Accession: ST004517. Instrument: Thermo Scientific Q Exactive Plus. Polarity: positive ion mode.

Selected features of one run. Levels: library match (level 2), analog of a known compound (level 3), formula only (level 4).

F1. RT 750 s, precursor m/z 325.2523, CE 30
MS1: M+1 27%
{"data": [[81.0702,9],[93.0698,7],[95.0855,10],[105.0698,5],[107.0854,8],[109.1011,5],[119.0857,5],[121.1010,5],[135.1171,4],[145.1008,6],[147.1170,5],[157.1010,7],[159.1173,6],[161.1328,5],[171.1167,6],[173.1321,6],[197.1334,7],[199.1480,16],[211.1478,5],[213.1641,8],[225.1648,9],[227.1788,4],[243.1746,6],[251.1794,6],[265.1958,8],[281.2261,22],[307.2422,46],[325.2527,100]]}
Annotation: The ion is C23H33O+. Estimated probability 0.95.
Peak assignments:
  325.2527: precursor
  307.2422: C23H31+
  281.2261: C21H29+
  265.1958: C20H25+
  251.1794: C19H23+
  243.1746: C17H23O+
  227.1788: C17H23+
  225.1648: C17H21+
  213.1641: C16H21+
  211.1478: C16H19+
  199.1480: C15H19+
  197.1334: C15H17+
  173.1321: C13H17+
  171.1167: C13H15+
  161.1328: C12H17+
  159.1173: C12H15+
  157.1010: C12H13+
  147.1170: C11H15+
  145.1008: C11H13+
  135.1171: C10H15+
  121.1010: C9H13+
  119.0857: C9H11+
  109.1011: C8H13+
  107.0854: C8H11+
  105.0698: C8H9+
  95.0855: C7H11+
  93.0698: C7H9+
  81.0702: C6H9+

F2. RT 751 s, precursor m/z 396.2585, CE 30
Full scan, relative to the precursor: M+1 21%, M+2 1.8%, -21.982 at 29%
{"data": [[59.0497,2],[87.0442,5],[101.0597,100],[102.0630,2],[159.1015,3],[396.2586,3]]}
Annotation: Likely formula C18H34O8 ([M+NH4]+, ion C18H38NO8+). Estimated probability 0.81.
Peak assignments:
  396.2586: precursor
  101.0597: C5H9O2+
  87.0442: C4H7O2+

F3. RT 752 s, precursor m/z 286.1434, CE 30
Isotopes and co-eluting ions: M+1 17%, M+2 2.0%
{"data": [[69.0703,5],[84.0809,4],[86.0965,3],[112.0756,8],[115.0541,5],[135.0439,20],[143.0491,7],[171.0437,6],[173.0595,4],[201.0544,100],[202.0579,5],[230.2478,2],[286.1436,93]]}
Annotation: Neutral formula C17H19NO3 ([M+H]+); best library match Piperine, SMILES O=C(C=CC=Cc1ccc2c(c1)OCO2)N1CCCCC1. Belongs to Alkaloids and derivatives.
Peak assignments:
  286.1436: precursor
  201.0544: C12H9O3+
  173.0595: C11H9O2+
  171.0437: C11H7O2+
  143.0491: C10H7O+
  135.0439: C8H7O2+
  115.0541: C9H7+
  112.0756: C6H10NO+
  86.0965: C5H12N+
  84.0809: C5H10N+ tetrahydropyridinium (piperidine type)
  69.0703: C5H9+

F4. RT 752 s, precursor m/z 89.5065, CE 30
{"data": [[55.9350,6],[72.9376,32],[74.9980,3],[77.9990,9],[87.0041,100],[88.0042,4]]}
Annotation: Unassigned.

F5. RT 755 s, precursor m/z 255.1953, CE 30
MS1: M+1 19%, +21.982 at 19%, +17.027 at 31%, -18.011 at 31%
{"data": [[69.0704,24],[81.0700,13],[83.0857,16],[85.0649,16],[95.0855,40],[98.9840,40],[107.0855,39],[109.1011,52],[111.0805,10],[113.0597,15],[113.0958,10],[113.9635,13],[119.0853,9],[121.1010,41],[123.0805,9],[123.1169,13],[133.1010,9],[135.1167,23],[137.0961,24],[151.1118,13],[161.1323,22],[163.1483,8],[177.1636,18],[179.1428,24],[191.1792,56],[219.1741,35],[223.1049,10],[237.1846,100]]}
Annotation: The ion is C15H27O3+. Estimated probability 1.00.
Peak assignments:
  237.1846: C15H25O2+
  219.1741: C15H23O+
  191.1792: C14H23+
  179.1428: C12H19O+
  177.1636: C13H21+
  163.1483: C12H19+
  161.1323: C12H17+
  151.1118: C10H15O+
  137.0961: C9H13O+
  135.1167: C10H15+
  123.1169: C9H15+
  123.0805: C8H11O+
  121.1010: C9H13+
  119.0853: C9H11+
  113.0958: C7H13O+
  113.0597: C6H9O2+
  111.0805: C7H11O+
  109.1011: C8H13+
  107.0855: C8H11+
  95.0855: C7H11+
  85.0649: C5H9O+
  83.0857: C6H11+
  81.0700: C6H9+
  69.0704: C5H9+

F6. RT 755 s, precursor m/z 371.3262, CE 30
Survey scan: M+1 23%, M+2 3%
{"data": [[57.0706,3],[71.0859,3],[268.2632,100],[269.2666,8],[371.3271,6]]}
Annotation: [M]+, C21H43N2O3, [N+](C)(C)(CCCNC(=O)CCCCCCCCCCCCC)CC(=O)O, Myristamidopropyl betaine [level 2] The spectrum does not place double bonds or branches.
Peak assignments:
  371.3271: precursor
  268.2632: C17H34NO+
  71.0859: C5H11+
  57.0706: C4H9+

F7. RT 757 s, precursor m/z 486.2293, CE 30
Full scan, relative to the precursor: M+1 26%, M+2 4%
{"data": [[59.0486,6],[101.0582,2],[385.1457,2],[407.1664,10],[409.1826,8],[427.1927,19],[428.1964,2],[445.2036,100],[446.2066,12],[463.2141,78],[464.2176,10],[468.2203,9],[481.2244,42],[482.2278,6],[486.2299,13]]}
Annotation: No confident match or formula.

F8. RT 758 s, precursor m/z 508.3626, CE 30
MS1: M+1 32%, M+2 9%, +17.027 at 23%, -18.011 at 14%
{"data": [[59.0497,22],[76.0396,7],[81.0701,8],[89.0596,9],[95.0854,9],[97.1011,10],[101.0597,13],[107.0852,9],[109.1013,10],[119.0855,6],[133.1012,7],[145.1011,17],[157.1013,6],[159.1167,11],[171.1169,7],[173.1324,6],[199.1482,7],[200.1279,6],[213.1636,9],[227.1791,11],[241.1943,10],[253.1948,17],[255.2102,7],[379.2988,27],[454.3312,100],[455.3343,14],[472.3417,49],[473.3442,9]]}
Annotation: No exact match. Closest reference: trihydroxycholestanoic acid, CC(CCCC(C)C1CCC2C3C(O)CC4CC(O)CCC4(C)C3CC(O)C12C)C(=O)O ([M+H]+ 451.3418), shifted by +57.0215 (+C2H3NO). So [M+H]+ of C29H49NO6. Reads as a glycine residue added. The scaffold is a hypothesis.
Peak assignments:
  472.3417: C29H46NO4+
  454.3312: C29H44NO3+
  379.2988: C27H39O+
  255.2102: C19H27+
  253.1948: C19H25+
  241.1943: C18H25+
  213.1636: C16H21+
  199.1482: C15H19+
  173.1324: C13H17+
  171.1169: C13H15+
  159.1167: C12H15+
  157.1013: C12H13+
  145.1011: C11H13+
  119.0855: C9H11+
  109.1013: C8H13+
  107.0852: C8H11+
  97.1011: C7H13+
  95.0854: C7H11+
  81.0701: C6H9+

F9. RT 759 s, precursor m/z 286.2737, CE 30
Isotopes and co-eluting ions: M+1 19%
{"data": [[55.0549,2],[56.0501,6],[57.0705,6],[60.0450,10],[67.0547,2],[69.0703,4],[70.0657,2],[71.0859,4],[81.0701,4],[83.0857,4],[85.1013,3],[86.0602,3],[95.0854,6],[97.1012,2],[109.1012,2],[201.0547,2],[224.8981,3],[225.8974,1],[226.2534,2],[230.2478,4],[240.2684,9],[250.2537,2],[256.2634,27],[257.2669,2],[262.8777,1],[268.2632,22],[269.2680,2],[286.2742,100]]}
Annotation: The ion is C17H36NO2+. Likely class: Organooxygen compounds. Estimated probability 1.00.
Peak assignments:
  286.2742: precursor
  268.2632: C17H34NO+
  256.2634: C16H34NO+
  250.2537: C17H32N+
  240.2684: C16H34N+
  230.2478: C14H32NO+
  226.2534: C15H32N+
  109.1012: C8H13+
  97.1012: C7H13+
  95.0854: C7H11+
  86.0602: C4H8NO+
  85.1013: C6H13+
  83.0857: C6H11+
  81.0701: C6H9+
  71.0859: C5H11+
  70.0657: C4H8N+
  69.0703: C5H9+
  67.0547: C5H7+
  60.0450: C2H6NO+
  57.0705: C4H9+
  56.0501: C3H6N+
  55.0549: C4H7+

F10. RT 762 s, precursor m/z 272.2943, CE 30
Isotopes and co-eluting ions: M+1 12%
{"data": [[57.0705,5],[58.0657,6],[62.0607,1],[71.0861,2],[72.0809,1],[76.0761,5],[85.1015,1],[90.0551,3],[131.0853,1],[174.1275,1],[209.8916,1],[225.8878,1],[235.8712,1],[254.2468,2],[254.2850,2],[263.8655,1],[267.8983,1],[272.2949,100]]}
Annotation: Likely formula C17H37NO ([M+H]+, ion C17H38NO+). Likely class: Organonitrogen compounds. Estimated probability 0.71.
Peak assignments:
  272.2949: precursor
  254.2850: C17H36N+
  85.1015: C6H13+
  76.0761: C3H10NO+
  72.0809: C4H10N+
  71.0861: C5H11+
  62.0607: C2H8NO+
  58.0657: C3H8N+
  57.0705: C4H9+

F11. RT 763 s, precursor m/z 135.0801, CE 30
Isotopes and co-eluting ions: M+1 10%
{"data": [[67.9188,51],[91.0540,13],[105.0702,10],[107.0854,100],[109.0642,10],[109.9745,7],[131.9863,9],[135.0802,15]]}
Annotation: Likely formula C9H10O ([M+H]+, ion C9H11O+). Estimated probability 0.92.
Candidates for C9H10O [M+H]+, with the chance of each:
  2,4-Dimethylbenzaldehyde, Cc1ccc(C=O)c(C)c1, p=37%
  3,4-Dimethylbenzaldehyde, Cc1ccc(C=O)cc1C, p=11%
  tricyclo[3.2.1.02,7]oct-3-ene-3-carbaldehyde, O=CC1=CC2CC3C(C2)C13, p=8%
  none of these, p=44%
Peak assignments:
  135.0802: precursor
  109.0642: C7H9O+
  107.0854: C8H11+
  105.0702: C8H9+
  91.0540: C7H7+

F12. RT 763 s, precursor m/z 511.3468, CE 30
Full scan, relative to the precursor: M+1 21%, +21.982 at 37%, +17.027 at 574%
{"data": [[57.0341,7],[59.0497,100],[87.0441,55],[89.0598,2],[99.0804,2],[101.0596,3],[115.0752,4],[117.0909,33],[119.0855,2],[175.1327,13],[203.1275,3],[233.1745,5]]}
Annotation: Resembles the [M+H]+ spectrum of PPG (9) (CC(O)COC(C)COC(C)COC(C)COC(C)COC(C)COC(C)COC(C)COC(C)CO, m/z 541.3946); the precursor differs by -C2H6. That gives C25H50O10 ([M+H]+). The link is tentative.
Peak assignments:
  233.1745: C12H25O4+
  203.1275: C10H19O4+
  175.1327: C9H19O3+
  117.0909: C6H13O2+
  115.0752: C6H11O2+
  99.0804: C6H11O+
  87.0441: C4H7O2+
  59.0497: C3H7O+
  57.0341: C3H5O+

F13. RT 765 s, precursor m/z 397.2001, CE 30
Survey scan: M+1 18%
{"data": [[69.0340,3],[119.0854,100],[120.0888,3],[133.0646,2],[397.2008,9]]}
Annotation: The ion is C24H29O5+. Estimated probability 0.96.
Candidates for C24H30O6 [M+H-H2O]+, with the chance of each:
  Dimethyldibenzylidene sorbitol, Cc1ccc(C2OC3COC(c4ccc(C)c(C)c4)OC3C(C(O)CO)O2)cc1C, p=21%
  Cc1ccc(C)c(C2OC3COC(c4cc(C)ccc4C)OC3C(C(O)CO)O2)c1, p=7%
  none of these, p=72%
Peak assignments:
  397.2008: precursor
  119.0854: C9H11+

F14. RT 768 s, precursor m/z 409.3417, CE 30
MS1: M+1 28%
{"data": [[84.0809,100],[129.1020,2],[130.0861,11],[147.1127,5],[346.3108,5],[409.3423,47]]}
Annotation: Likely formula C24H44N2O3 ([M+H]+, ion C24H45N2O3+). Likely class: Carboxylic acids and derivatives. Estimated probability 0.99.
Peak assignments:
  409.3423: precursor
  346.3108: C23H40NO+
  147.1127: C6H15N2O2+
  130.0861: C6H12NO2+
  84.0809: C5H10N+

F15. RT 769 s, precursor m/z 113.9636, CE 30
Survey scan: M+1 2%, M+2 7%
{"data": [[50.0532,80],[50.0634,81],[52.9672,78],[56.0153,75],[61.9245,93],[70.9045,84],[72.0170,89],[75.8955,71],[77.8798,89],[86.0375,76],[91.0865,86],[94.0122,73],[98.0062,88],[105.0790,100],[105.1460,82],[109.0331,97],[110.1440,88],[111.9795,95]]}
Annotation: Not annotated.

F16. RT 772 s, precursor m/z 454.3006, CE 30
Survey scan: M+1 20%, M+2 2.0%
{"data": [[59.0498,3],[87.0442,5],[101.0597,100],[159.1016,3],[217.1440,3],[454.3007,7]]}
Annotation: Formula C21H40O9 ([M+NH4]+), rings plus double bonds: 2. No structure assigned.
Peak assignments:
  454.3007: precursor
  101.0597: C5H9O2+
  87.0442: C4H7O2+

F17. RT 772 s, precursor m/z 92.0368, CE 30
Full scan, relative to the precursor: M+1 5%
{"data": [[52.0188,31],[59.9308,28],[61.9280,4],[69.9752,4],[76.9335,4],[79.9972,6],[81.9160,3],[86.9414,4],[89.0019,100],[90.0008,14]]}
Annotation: Unknown.

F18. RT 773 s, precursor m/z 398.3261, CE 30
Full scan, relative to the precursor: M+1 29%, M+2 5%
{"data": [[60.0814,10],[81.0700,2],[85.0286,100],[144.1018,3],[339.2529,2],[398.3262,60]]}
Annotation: The ion is C23H44NO4+. Likely class: Fatty Acyls. Estimated probability 1.00.
Peak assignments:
  398.3262: precursor
  85.0286: C4H5O2+
  60.0814: C3H10N+

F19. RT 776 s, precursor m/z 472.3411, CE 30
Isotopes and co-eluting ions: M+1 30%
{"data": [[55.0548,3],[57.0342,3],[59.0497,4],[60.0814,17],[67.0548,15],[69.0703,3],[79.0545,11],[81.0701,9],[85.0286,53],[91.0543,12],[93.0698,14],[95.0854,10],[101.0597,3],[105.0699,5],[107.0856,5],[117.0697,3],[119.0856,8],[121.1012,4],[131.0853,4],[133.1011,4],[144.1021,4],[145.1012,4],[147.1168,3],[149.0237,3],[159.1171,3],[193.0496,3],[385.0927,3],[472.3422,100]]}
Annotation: The ion is C29H46NO4+. Likely class: Fatty Acyls. Estimated probability 1.00.
Peak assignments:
  472.3422: precursor
  193.0496: C10H9O4+
  159.1171: C12H15+
  149.0237: C8H5O3+
  147.1168: C11H15+
  145.1012: C11H13+
  144.1021: C7H14NO2+
  131.0853: C10H11+
  121.1012: C9H13+
  119.0856: C9H11+
  117.0697: C9H9+
  107.0856: C8H11+
  105.0699: C8H9+
  101.0597: C5H9O2+
  95.0854: C7H11+
  93.0698: C7H9+
  91.0543: C7H7+
  85.0286: C4H5O2+
  81.0701: C6H9+
  79.0545: C6H7+
  69.0703: C5H9+
  67.0548: C5H7+
  60.0814: C3H10N+
  59.0497: C3H7O+
  57.0342: C3H5O+
  55.0548: C4H7+

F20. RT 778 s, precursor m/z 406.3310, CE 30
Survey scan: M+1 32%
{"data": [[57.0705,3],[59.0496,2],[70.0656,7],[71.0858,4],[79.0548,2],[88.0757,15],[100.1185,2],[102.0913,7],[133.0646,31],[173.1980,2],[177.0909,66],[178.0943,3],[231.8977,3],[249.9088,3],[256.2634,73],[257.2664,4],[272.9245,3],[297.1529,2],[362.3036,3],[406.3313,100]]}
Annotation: The ion is C25H44NO3+. Another ion of the same compound would help confirm this. Estimated probability 0.97.
Peak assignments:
  406.3313: precursor
  256.2634: C16H34NO+
  177.0909: C11H13O2+
  133.0646: C9H9O+
  102.0913: C5H12NO+
  88.0757: C4H10NO+
  71.0858: C5H11+
  70.0656: C4H8N+
